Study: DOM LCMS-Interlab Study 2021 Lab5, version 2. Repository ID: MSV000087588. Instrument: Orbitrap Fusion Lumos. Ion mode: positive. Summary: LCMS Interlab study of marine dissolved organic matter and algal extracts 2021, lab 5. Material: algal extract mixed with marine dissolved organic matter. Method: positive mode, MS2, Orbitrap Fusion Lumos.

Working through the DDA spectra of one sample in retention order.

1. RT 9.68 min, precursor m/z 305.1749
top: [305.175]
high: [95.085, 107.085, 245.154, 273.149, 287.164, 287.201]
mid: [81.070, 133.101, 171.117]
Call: Ion formula C18H25O4+; adduct and structure open.
Fragment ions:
  81.070 = C6H9+
  95.085 = C7H11+
  107.085 = C8H11+
  133.101 = C10H13+
  171.117 = C13H15+
  245.154 = C16H21O2+ (loss of C2H4O2)
  273.149 = C17H21O3+ (loss of CH4O)
  287.164 = C18H23O3+ (loss of H2O)
  305.175 = C18H25O4+ (precursor)

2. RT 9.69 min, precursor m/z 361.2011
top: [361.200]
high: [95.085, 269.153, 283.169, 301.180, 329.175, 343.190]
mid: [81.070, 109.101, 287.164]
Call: Ion formula C21H29O5+; adduct and structure open.
Fragment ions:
  81.070 = C6H9+
  95.085 = C7H11+
  109.101 = C8H13+
  269.153 = C18H21O2+ (loss of C3H8O3)
  283.169 = C19H23O2+ (loss of C2H6O3)
  287.164 = C18H23O3+ (loss of C3H6O2)
  301.180 = C19H25O3+ (loss of C2H4O2)
  329.175 = C20H25O4+ (loss of CH4O)
  343.190 = C21H27O4+ (loss of H2O)
  361.200 = C21H29O5+ (precursor)

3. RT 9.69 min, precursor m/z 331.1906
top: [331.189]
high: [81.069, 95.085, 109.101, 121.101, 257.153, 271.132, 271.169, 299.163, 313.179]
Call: Ion formula C20H27O4+; adduct and structure open.
Fragment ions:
  81.069 = C6H9+
  95.085 = C7H11+
  109.101 = C8H13+
  121.101 = C9H13+
  257.153 = C17H21O2+ (loss of C3H6O2)
  271.132 = C17H19O3+ (loss of C3H8O)
  271.169 = C18H23O2+ (loss of C2H4O2)
  299.163 = C19H23O3+ (loss of CH4O)
  313.179 = C20H25O3+ (loss of H2O)
  331.189 = C20H27O4+ (precursor)

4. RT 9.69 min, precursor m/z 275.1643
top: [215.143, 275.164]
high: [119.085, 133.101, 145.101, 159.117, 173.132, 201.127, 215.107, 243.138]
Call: Ion formula C17H23O3+; adduct and structure open.
Fragment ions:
  119.085 = C9H11+
  133.101 = C10H13+
  145.101 = C11H13+
  159.117 = C12H15+
  173.132 = C13H17+
  201.127 = C14H17O+ (loss of C3H6O2)
  215.107 = C14H15O2+ (loss of C3H8O)
  215.143 = C15H19O+ (loss of C2H4O2)
  243.138 = C16H19O2+ (loss of CH4O)
  275.164 = C17H23O3+ (precursor)

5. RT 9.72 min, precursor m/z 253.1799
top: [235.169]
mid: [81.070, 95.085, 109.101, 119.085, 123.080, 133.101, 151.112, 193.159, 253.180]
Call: C15H25O3+; most likely C15H24O3 as [M+H]+. No structure assigned.
Possible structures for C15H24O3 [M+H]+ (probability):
  8% 9-(3,5-dimethylfuran-2-yl)-nonanoic acid, Cc1cc(C)c(CCCCCCCCC(=O)O)o1
  4% 3-Methyl-5-propyl-2-furanheptanoic acid, CCCc1cc(C)c(CCCCCCC(=O)O)o1
  88% other
Fragment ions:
  81.070 = C6H9+
  95.085 = C7H11+
  109.101 = C8H13+
  119.085 = C9H11+
  123.080 = C8H11O+
  133.101 = C10H13+
  151.112 = C10H15O+
  193.159 = C13H21O+ (loss of C2H4O2)
  235.169 = C15H23O2+ (loss of H2O)
  253.180 = C15H25O3+ (precursor)

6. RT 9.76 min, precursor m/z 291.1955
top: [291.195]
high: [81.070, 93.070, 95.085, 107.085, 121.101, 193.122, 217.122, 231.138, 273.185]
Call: Ion formula C18H27O3+; adduct and structure open.
Fragment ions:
  81.070 = C6H9+
  93.070 = C7H9+
  95.085 = C7H11+
  107.085 = C8H11+
  121.101 = C9H13+
  193.122 = C12H17O2+ (loss of C6H10O)
  217.122 = C14H17O2+ (loss of C4H10O)
  231.138 = C15H19O2+ (loss of C3H8O)
  273.185 = C18H25O2+ (loss of H2O)
  291.195 = C18H27O3+ (precursor)

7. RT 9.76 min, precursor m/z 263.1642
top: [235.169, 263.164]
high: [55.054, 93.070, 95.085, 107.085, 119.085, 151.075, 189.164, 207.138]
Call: Ion formula C16H23O3+; adduct and structure open.
Fragment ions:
  55.054 = C4H7+
  93.070 = C7H9+
  95.085 = C7H11+
  107.085 = C8H11+
  119.085 = C9H11+
  151.075 = C9H11O2+
  189.164 = C14H21+ (loss of C2H2O3)
  207.138 = C13H19O2+ (loss of C3H4O)
  235.169 = C15H23O2+ (loss of CO)
  263.164 = C16H23O3+ (precursor)

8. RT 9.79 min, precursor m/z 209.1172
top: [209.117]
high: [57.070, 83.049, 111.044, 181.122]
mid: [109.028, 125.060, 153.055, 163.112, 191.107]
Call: Ion formula C12H17O3+; adduct and structure open.
Fragment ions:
  57.070 = C4H9+
  83.049 = C5H7O+
  109.028 = C6H5O2+
  111.044 = C6H7O2+ (loss of C6H10O)
  125.060 = C7H9O2+ (loss of C5H8O)
  153.055 = C8H9O3+ (loss of C4H8)
  163.112 = C11H15O+ (loss of CH2O2)
  181.122 = C11H17O2+ (loss of CO)
  191.107 = C12H15O2+ (loss of H2O)
  209.117 = C12H17O3+ (precursor)

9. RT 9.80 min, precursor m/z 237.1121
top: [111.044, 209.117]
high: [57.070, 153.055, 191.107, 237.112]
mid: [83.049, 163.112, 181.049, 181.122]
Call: Ion formula C13H17O4+; adduct and structure open.
Fragment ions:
  57.070 = C4H9+
  83.049 = C5H7O+
  111.044 = C6H7O2+
  153.055 = C8H9O3+ (loss of C5H8O)
  163.112 = C11H15O+ (loss of C2H2O3)
  181.049 = C9H9O4+ (loss of C4H8)
  181.122 = C11H17O2+ (loss of C2O2)
  191.107 = C12H15O2+ (loss of CH2O2)
  209.117 = C12H17O3+ (loss of CO)
  237.112 = C13H17O4+ (precursor)

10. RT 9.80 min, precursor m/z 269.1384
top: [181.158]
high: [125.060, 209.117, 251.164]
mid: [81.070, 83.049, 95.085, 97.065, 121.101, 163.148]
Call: Ion formula C14H21O5+; adduct and structure open.
Fragment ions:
  81.070 = C6H9+
  83.049 = C5H7O+
  95.085 = C7H11+
  97.065 = C6H9O+
  121.101 = C9H13+
  125.060 = C7H9O2+
  163.148 = C12H19+
  181.158 = C12H21O+ (loss of C2O4)
  209.117 = C12H17O3+ (loss of C2H4O2)

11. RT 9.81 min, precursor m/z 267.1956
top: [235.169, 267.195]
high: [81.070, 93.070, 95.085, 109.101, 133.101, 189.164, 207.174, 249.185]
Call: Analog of Methyl jasmonate (CCC=CCC1C(=O)CCC1CC(=O)OC); mass difference +42.0470, +C3H6. (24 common, 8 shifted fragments) Likely C16H26O3, observed as [M+H]+. Treat the relationship as a lead only.
Fragment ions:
  81.070 = C6H9+
  93.070 = C7H9+
  95.085 = C7H11+
  109.101 = C8H13+
  133.101 = C10H13+
  189.164 = C14H21+ (loss of C2H6O3)
  207.174 = C14H23O+ (loss of C2H4O2)
  235.169 = C15H23O2+ (loss of CH4O)
  249.185 = C16H25O2+ (loss of H2O)
  267.195 = C16H27O3+ (precursor)

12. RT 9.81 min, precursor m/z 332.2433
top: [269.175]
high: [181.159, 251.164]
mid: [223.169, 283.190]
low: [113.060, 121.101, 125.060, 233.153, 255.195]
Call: Ion formula C17H34NO5+; adduct and structure open.
Fragment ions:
  113.060 = C6H9O2+
  121.101 = C9H13+
  125.060 = C7H9O2+
  181.159 = C12H21O+
  223.169 = C14H23O2+
  233.153 = C15H21O2+ (loss of C2H13NO3)
  251.164 = C15H23O3+ (loss of C2H11NO2)
  255.195 = C15H27O3+ (loss of C2H7NO2)
  269.175 = C15H25O4+ (loss of C2H9NO)
  283.190 = C16H27O4+ (loss of CH7NO)

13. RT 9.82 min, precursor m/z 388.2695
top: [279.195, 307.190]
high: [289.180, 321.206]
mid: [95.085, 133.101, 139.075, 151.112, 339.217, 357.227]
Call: C20H38NO6+; most likely C20H34O6 as [M+NH4]+. No structure assigned.
Fragment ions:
  95.085 = C7H11+
  133.101 = C10H13+
  139.075 = C8H11O2+
  151.112 = C10H15O+
  279.195 = C17H27O3+
  289.180 = C18H25O3+ (loss of C2H13NO3)
  307.190 = C18H27O4+ (loss of C2H11NO2)
  321.206 = C19H29O4+ (loss of CH9NO2)
  339.217 = C19H31O5+ (loss of CH7NO)
  357.227 = C19H33O6+ (loss of CH5N)

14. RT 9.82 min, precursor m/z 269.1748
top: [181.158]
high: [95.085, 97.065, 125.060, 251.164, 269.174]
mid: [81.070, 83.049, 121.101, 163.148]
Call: Ion formula C15H25O4+; adduct and structure open.
Fragment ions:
  81.070 = C6H9+
  83.049 = C5H7O+
  95.085 = C7H11+
  97.065 = C6H9O+
  121.101 = C9H13+
  125.060 = C7H9O2+
  163.148 = C12H19+
  181.158 = C12H21O+ (loss of C3H4O3)
  251.164 = C15H23O3+ (loss of H2O)
  269.174 = C15H25O4+ (precursor)

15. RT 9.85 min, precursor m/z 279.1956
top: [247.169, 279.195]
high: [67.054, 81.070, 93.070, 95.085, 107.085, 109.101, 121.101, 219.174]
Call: Ion formula C17H27O3+; adduct and structure open.
Fragment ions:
  67.054 = C5H7+
  81.070 = C6H9+
  93.070 = C7H9+
  95.085 = C7H11+
  107.085 = C8H11+
  109.101 = C8H13+
  121.101 = C9H13+
  219.174 = C15H23O+ (loss of C2H4O2)
  247.169 = C16H23O2+ (loss of CH4O)
  279.195 = C17H27O3+ (precursor)

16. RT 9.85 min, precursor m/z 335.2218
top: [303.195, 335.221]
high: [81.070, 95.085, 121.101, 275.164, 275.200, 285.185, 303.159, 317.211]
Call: Ion formula C20H31O4+; adduct and structure open.
Fragment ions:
  81.070 = C6H9+
  95.085 = C7H11+
  121.101 = C9H13+
  275.164 = C17H23O3+ (loss of C3H8O)
  275.200 = C18H27O2+ (loss of C2H4O2)
  285.185 = C19H25O2+ (loss of CH6O2)
  303.195 = C19H27O3+ (loss of CH4O)
  317.211 = C20H29O3+ (loss of H2O)
  335.221 = C20H31O4+ (precursor)

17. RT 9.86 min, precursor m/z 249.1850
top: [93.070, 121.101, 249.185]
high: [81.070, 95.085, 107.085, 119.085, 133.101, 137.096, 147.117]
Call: Ion formula C16H25O2+; adduct and structure open.
Fragment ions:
  81.070 = C6H9+
  93.070 = C7H9+
  95.085 = C7H11+
  107.085 = C8H11+
  119.085 = C9H11+
  121.101 = C9H13+
  133.101 = C10H13+
  137.096 = C9H13O+
  147.117 = C11H15+
  249.185 = C16H25O2+ (precursor)

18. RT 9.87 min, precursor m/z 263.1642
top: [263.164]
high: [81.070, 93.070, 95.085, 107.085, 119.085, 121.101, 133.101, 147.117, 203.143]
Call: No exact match. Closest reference: Walleminone, C=C1CC(O)C(O)C(C)C(=O)CC2C1CC2(C)C ([M+H-H2O]+ 235.1693), shifted by +27.9949 (+CO). 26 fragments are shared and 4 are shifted. That gives C16H23O3+. The scaffold is a hypothesis.
Fragment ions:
  81.070 = C6H9+
  93.070 = C7H9+
  95.085 = C7H11+
  107.085 = C8H11+
  119.085 = C9H11+
  121.101 = C9H13+
  133.101 = C10H13+
  147.117 = C11H15+
  203.143 = C14H19O+ (loss of C2H4O2)
  263.164 = C16H23O3+ (precursor)

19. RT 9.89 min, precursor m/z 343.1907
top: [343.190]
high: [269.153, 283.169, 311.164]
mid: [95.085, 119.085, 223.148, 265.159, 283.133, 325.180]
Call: Ion formula C21H27O4+; adduct and structure open.
Fragment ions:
  95.085 = C7H11+
  119.085 = C9H11+
  223.148 = C17H19+
  265.159 = C19H21O+ (loss of C2H6O3)
  269.153 = C18H21O2+ (loss of C3H6O2)
  283.133 = C18H19O3+ (loss of C3H8O)
  283.169 = C19H23O2+ (loss of C2H4O2)
  311.164 = C20H23O3+ (loss of CH4O)
  325.180 = C21H25O3+ (loss of H2O)
  343.190 = C21H27O4+ (precursor)

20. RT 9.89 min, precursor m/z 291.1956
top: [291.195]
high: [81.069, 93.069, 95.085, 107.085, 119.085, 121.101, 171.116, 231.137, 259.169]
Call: Ion formula C18H27O3+; adduct and structure open.
Fragment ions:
  81.069 = C6H9+
  93.069 = C7H9+
  95.085 = C7H11+
  107.085 = C8H11+
  119.085 = C9H11+
  121.101 = C9H13+
  171.116 = C13H15+
  231.137 = C15H19O2+ (loss of C3H8O)
  259.169 = C17H23O2+ (loss of CH4O)
  291.195 = C18H27O3+ (precursor)

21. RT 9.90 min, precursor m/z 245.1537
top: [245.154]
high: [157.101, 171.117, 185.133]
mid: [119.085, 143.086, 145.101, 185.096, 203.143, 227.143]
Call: Ion formula C16H21O2+; adduct and structure open.
Fragment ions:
  119.085 = C9H11+
  143.086 = C11H11+
  145.101 = C11H13+
  157.101 = C12H13+ (loss of C4H8O2)
  171.117 = C13H15+ (loss of C3H6O2)
  185.096 = C13H13O+ (loss of C3H8O)
  185.133 = C14H17+ (loss of C2H4O2)
  203.143 = C14H19O+ (loss of C2H2O)
  227.143 = C16H19O+ (loss of H2O)
  245.154 = C16H21O2+ (precursor)

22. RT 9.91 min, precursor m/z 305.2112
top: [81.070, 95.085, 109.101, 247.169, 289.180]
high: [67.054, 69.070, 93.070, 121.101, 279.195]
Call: Ion formula C19H29O3+; adduct and structure open.
Fragment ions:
  67.054 = C5H7+
  69.070 = C5H9+
  81.070 = C6H9+
  93.070 = C7H9+
  95.085 = C7H11+
  109.101 = C8H13+
  121.101 = C9H13+
  247.169 = C16H23O2+ (loss of C3H6O)
  279.195 = C17H27O3+ (loss of C2H2)
  289.180 = C18H25O3+ (loss of CH4)

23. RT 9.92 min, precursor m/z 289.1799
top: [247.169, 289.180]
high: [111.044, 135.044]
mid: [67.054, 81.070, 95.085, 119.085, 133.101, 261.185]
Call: Ion formula C18H25O3+; adduct and structure open.
Fragment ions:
  67.054 = C5H7+
  81.070 = C6H9+
  95.085 = C7H11+
  111.044 = C6H7O2+
  119.085 = C9H11+
  133.101 = C10H13+
  135.044 = C8H7O2+
  247.169 = C16H23O2+ (loss of C2H2O)
  261.185 = C17H25O2+ (loss of CO)
  289.180 = C18H25O3+ (precursor)

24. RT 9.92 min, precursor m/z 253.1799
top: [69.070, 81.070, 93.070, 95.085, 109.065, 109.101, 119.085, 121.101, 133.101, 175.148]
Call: Ion formula C15H25O3+; adduct and structure open.
Fragment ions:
  69.070 = C5H9+
  81.070 = C6H9+
  93.070 = C7H9+
  95.085 = C7H11+
  109.065 = C7H9O+
  109.101 = C8H13+
  119.085 = C9H11+
  121.101 = C9H13+
  133.101 = C10H13+
  175.148 = C13H19+ (loss of C2H6O3)

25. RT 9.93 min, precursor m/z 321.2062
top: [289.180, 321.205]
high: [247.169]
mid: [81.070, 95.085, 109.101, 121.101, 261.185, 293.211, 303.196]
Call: Ion formula C19H29O4+; adduct and structure open.
Fragment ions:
  81.070 = C6H9+
  95.085 = C7H11+
  109.101 = C8H13+
  121.101 = C9H13+
  247.169 = C16H23O2+ (loss of C3H6O2)
  261.185 = C17H25O2+ (loss of C2H4O2)
  289.180 = C18H25O3+ (loss of CH4O)
  293.211 = C18H29O3+ (loss of CO)
  303.196 = C19H27O3+ (loss of H2O)
  321.205 = C19H29O4+ (precursor)

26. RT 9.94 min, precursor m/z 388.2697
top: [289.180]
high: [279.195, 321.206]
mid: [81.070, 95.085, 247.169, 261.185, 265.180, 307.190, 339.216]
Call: C20H38NO6+; most likely C20H34O6 as [M+NH4]+. No structure assigned.
Fragment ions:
  81.070 = C6H9+
  95.085 = C7H11+
  261.185 = C17H25O2+
  279.195 = C17H27O3+
  289.180 = C18H25O3+ (loss of C2H13NO3)
  307.190 = C18H27O4+ (loss of C2H11NO2)
  321.206 = C19H29O4+ (loss of CH9NO2)
  339.216 = C19H31O5+ (loss of CH7NO)

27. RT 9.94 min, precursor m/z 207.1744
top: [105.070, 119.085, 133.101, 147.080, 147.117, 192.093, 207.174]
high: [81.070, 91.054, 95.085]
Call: Ion formula C14H23O+; adduct and structure open.
Fragment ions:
  81.070 = C6H9+
  91.054 = C7H7+
  95.085 = C7H11+
  105.070 = C8H9+
  119.085 = C9H11+ (loss of C5H12O)
  133.101 = C10H13+ (loss of C4H10O)
  147.117 = C11H15+ (loss of C3H8O)
  207.174 = C14H23O+ (precursor)

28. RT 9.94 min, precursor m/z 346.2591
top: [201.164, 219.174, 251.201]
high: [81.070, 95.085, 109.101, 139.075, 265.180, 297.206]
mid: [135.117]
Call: Ion formula C18H36NO5+; adduct and structure open.
Fragment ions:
  81.070 = C6H9+
  95.085 = C7H11+
  109.101 = C8H13+
  135.117 = C10H15+
  139.075 = C8H11O2+
  201.164 = C15H21+
  219.174 = C15H23O+
  251.201 = C16H27O2+ (loss of C2H9NO3)
  265.180 = C16H25O3+ (loss of C2H11NO2)
  297.206 = C17H29O4+ (loss of CH7NO)

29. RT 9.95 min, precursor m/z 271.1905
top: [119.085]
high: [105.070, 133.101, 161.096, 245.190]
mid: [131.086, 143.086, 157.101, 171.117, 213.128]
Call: C15H27O4+; most likely C15H26O4 as [M+H]+. No structure assigned.
Fragment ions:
  105.070 = C8H9+
  119.085 = C9H11+
  131.086 = C10H11+
  133.101 = C10H13+
  143.086 = C11H11+
  157.101 = C12H13+
  171.117 = C13H15+

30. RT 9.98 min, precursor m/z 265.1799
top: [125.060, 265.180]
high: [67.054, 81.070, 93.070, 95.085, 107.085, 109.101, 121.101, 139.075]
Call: Ion formula C16H25O3+; adduct and structure open.
Fragment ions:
  67.054 = C5H7+
  81.070 = C6H9+
  93.070 = C7H9+
  95.085 = C7H11+
  107.085 = C8H11+
  109.101 = C8H13+
  121.101 = C9H13+
  125.060 = C7H9O2+
  139.075 = C8H11O2+
  265.180 = C16H25O3+ (precursor)
